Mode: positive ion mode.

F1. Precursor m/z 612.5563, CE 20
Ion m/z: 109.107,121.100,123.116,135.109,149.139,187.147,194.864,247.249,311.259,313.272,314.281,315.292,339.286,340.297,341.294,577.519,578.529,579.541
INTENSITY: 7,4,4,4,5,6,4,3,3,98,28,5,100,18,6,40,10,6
ann: -,-,-,-,-,-,-,-,-,-,-,-,-,-,-,C37H69O4+ loss of H2O + NH3,-,-
diacylglycerol; DG 16:0_18:1; C37H70O5; [M+NH4]+. Chain lengths come from the fragments; sn-positions and double-bond positions are open. tR 327 s.

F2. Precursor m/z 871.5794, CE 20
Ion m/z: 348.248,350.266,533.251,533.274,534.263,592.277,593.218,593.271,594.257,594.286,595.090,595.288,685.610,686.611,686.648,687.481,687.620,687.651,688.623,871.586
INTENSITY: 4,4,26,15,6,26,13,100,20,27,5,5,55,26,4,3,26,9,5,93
Not annotated. tR 337 s.

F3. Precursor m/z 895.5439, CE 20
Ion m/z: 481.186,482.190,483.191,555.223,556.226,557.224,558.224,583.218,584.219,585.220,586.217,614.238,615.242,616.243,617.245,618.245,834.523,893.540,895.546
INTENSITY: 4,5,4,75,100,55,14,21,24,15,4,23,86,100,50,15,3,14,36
Unassigned. tR 317 s.

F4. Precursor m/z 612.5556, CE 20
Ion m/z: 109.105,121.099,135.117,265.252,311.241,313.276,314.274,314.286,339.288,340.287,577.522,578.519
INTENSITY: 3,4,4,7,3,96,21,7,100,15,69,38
ann: -,-,-,C18H33O+,-,C22H35N+•,-,-,C21H39O3+,-,C37H69O4+ loss of H2O + NH3,-
Composition C37H74NO5+; not identified further. Class: Glycerolipids. Estimated probability 1.00. tR 326 s.

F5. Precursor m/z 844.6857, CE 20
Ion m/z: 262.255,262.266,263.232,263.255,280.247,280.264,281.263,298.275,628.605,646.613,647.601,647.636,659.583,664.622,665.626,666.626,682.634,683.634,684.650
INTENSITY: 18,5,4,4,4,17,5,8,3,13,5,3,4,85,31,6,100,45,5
ann: -,-,-,-,-,C18H34NO+,-,C18H36NO2+,-,C42H80NO3+,-,-,C39H79O7+,C42H82NO4+,-,-,C42H84NO5+,C46H83O3+,C42H86NO5+
C48H94NO10+; most likely C48H93NO10 as [M+H]+. No structure assigned. Class: Sphingolipids. Estimated probability 0.97. tR 321 s.

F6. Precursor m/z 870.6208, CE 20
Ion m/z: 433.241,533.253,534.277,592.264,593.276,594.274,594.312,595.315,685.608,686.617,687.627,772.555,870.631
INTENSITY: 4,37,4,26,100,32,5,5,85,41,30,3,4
ann: -,C25H42O10P+,-,-,-,-,-,-,-,-,C45H83O4+,-,precursor
Fragments are those of a phosphatidylserine. Mass fits PS 42:3, C48H88NO10P, as [M+H]+. Sum composition; the individual chains are not resolved. tR 333 s.

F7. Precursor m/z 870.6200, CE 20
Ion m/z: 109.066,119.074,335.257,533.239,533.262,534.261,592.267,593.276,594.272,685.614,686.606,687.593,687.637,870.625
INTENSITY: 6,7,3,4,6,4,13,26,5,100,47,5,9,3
ann: -,-,-,-,-,-,-,-,-,C45H81O4+,C44H80NO4+,C44H79O5+,-,precursor
Level 3: PS 42:3 | C48H88NO10P | [M+H]+. tR 326 s.

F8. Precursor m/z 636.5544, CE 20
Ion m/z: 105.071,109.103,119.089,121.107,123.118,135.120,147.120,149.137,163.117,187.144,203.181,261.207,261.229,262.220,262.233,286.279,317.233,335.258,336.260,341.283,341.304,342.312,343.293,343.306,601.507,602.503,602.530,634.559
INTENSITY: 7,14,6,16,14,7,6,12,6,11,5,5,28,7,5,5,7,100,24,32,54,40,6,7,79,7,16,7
ann: C8H9+,-,-,-,-,-,-,-,-,-,-,C14H29O4+,-,-,-,-,C17H33O5+,C21H35O3+,-,C24H37O+,C21H41O3+,-,-,-,-,-,C39H70O4+•,-
Composition C39H74NO5+; not identified further. Class: Glycerolipids. Estimated probability 0.99. tR 319 s.

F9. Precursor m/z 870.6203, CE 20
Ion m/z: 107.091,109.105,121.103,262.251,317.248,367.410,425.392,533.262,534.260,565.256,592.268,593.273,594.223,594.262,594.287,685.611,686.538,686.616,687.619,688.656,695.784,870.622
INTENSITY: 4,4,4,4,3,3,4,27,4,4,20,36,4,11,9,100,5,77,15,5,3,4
ann: -,-,-,-,-,-,-,-,-,-,-,-,-,-,-,C45H81O4+,C42H72NO6+,-,-,-,-,precursor
[M+H]+ of PS 42:3, C48H88NO10P (rule-based lipid annotation). Only the total of carbons and double bonds is known. tR 324 s.

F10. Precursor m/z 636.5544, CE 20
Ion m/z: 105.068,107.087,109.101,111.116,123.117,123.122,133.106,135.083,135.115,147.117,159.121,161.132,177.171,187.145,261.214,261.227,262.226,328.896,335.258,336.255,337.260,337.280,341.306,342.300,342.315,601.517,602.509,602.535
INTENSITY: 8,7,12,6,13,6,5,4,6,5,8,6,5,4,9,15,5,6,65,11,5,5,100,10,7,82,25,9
ann: -,-,C8H13+,C8H15+,C9H15+,-,-,-,-,C11H15+,-,C12H17+,-,-,-,-,-,-,C21H35O3+,C20H34NO3+,-,-,C21H41O3+,C20H40NO3+,C24H40N+,C39H69O4+ loss of H2O + NH3,-,-
diacylglycerol; DG 18:0_18:3; C39H70O5; [M+NH4]+. tR 320 s.

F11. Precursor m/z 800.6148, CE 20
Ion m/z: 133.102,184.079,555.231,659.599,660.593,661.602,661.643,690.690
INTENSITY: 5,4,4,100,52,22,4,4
ann: -,-,-,C43H79O4+,C42H78NO4+,-,-,-
Level 3: PE 40:2 | C45H86NO8P | [M+H]+. tR 336 s.

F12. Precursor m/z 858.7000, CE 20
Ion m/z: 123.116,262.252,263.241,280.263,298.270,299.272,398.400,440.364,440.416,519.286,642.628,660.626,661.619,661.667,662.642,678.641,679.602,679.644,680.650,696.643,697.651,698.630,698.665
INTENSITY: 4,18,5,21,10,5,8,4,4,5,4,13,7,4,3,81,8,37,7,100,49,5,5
ann: -,C18H32N+,-,C18H34NO+,-,-,C25H52NO2+,-,-,-,-,C43H82NO3+,-,C48H85+,-,C43H84NO4+,C46H79O3+,-,-,C47H84O3+•,C47H85O3+,C42H84NO6+,C43H88NO5+
C49H96NO10+; most likely C49H95NO10 as [M+H]+. No structure assigned. Estimated probability 0.96. tR 331 s.

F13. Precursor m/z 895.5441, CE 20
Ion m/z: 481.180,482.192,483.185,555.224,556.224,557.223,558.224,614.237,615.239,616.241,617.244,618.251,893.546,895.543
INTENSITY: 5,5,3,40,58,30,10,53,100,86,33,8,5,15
Not annotated. tR 335 s.

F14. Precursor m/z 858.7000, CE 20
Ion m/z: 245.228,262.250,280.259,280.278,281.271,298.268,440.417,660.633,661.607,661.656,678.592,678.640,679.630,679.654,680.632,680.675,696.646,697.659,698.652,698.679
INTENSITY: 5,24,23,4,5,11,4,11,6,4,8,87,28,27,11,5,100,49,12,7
ann: C18H29+,-,-,-,-,-,-,-,-,-,-,C43H84NO4+,C46H81NO2+•,-,-,-,C43H86NO5+,-,-,C47H88NO2+
C49H96NO10+; most likely C49H95NO10 as [M+H]+. No structure assigned. Class: Sphingolipids. Estimated probability 0.92. tR 331 s.

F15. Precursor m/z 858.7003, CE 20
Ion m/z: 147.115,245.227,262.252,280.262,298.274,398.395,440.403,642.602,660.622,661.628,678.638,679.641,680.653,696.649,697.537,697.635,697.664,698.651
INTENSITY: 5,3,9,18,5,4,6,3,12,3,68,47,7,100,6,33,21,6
ann: -,-,C18H32N+,C18H34NO+,C18H36NO2+,-,-,-,C47H80O+•,-,C43H84NO4+,C47H83O2+,C43H86NO4+,C43H86NO5+,-,C43H85O6+,-,-
C49H96NO10+; most likely C49H95NO10 as [M+H]+. No structure assigned. Class: Sphingolipids. Estimated probability 0.97. tR 333 s.

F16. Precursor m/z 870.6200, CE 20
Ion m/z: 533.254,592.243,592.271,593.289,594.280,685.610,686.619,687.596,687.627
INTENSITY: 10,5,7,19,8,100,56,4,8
ann: C25H42O10P+,-,-,-,-,C45H81O4+,C41H85NO4P+,-,C45H83O4+
Level 3: PS 42:3 | C48H88NO10P | [M+H]+. Sum composition; the individual chains are not resolved. tR 325 s.

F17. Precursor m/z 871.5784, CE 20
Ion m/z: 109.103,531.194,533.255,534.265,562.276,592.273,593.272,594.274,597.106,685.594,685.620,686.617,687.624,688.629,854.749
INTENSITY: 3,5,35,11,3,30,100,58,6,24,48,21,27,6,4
No annotation. tR 338 s.

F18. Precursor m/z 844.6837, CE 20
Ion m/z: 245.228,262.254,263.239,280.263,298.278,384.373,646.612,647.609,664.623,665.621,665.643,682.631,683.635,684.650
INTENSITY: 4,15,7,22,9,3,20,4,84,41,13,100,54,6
ann: C18H29+,C18H32N+,-,C18H34NO+,-,-,C42H80NO3+,-,C42H82NO4+,C46H81O2+,C43H85O4+,C42H84NO5+,C46H83O3+,C42H86NO5+
C48H94NO10+; most likely C48H93NO10 as [M+H]+. No structure assigned. Class: Sphingolipids. Estimated probability 0.96. tR 319 s.

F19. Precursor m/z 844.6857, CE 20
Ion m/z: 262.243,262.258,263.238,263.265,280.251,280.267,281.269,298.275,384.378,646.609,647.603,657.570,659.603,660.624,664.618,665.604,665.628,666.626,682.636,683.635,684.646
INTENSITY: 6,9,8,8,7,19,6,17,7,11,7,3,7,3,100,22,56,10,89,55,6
ann: -,-,C18H31O+,-,-,-,-,C18H36NO2+,-,-,-,-,-,-,C46H80O2+•,C42H81O5+,-,-,C42H84NO5+,C46H83O3+,C42H86NO5+
C48H94NO10+; most likely C48H93NO10 as [M+H]+. No structure assigned. Class: Sphingolipids. Estimated probability 0.95. tR 322 s.

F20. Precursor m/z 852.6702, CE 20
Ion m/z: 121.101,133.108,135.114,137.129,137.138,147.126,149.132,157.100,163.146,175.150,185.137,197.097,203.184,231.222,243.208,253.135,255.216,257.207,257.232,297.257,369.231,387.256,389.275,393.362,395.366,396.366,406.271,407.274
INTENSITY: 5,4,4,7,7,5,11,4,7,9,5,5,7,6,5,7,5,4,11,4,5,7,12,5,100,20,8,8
ann: -,-,-,-,-,-,C11H17+,C12H13+,-,-,-,-,-,-,-,-,-,-,-,C22H33+,-,-,-,-,C29H47+,-,-,C31H35+
C53H90NO7+; most likely C53H86O7 as [M+NH4]+. No structure assigned. Class: Steroids and steroid derivatives. Estimated probability 0.94. tR 327 s.
Ranked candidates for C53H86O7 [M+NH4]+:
  CC=C(CCC(C)C1CCC2C3CC=C4CC(OC5OC(COC(=O)CCCCCCCC=CCC=CCC=CCC)C(O)C(O)C5O)CCC4(C)C3CCC12C)C(C)C (in silico), p=18%
  not listed, p=82%

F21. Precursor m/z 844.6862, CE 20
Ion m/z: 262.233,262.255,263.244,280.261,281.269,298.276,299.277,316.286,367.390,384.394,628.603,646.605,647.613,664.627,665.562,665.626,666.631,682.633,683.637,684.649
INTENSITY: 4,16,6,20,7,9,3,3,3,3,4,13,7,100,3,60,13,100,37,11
ann: -,-,-,-,-,-,-,-,-,-,-,C46H78O+•,C46H79O+,C42H82NO4+,-,C46H81O2+,-,C42H84NO5+,-,C42H86NO5+
C48H94NO10+; most likely C48H93NO10 as [M+H]+. No structure assigned. Class: Sphingolipids. Estimated probability 0.94. tR 317 s.

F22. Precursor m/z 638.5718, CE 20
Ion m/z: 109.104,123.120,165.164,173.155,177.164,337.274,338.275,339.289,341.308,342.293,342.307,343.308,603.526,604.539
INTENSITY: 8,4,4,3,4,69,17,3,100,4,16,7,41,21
ann: -,-,-,-,-,C21H37O3+,-,-,C24H39N+•,-,-,-,-,-
Composition C39H76NO5+; not identified further. Class: Glycerolipids. Estimated probability 1.00. tR 335 s.

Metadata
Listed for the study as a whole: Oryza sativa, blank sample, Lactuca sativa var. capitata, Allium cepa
Mass spectrometer: Waters Xevo G2 Q-Tof
This injection: growth med: soil (promix and vermiculite); tissue: leaf, stem; organism: Momordica charantia var. pavel; cultivar: Shimasanngo
Study: Food lipidomics for 155 agricultural plant products
Repository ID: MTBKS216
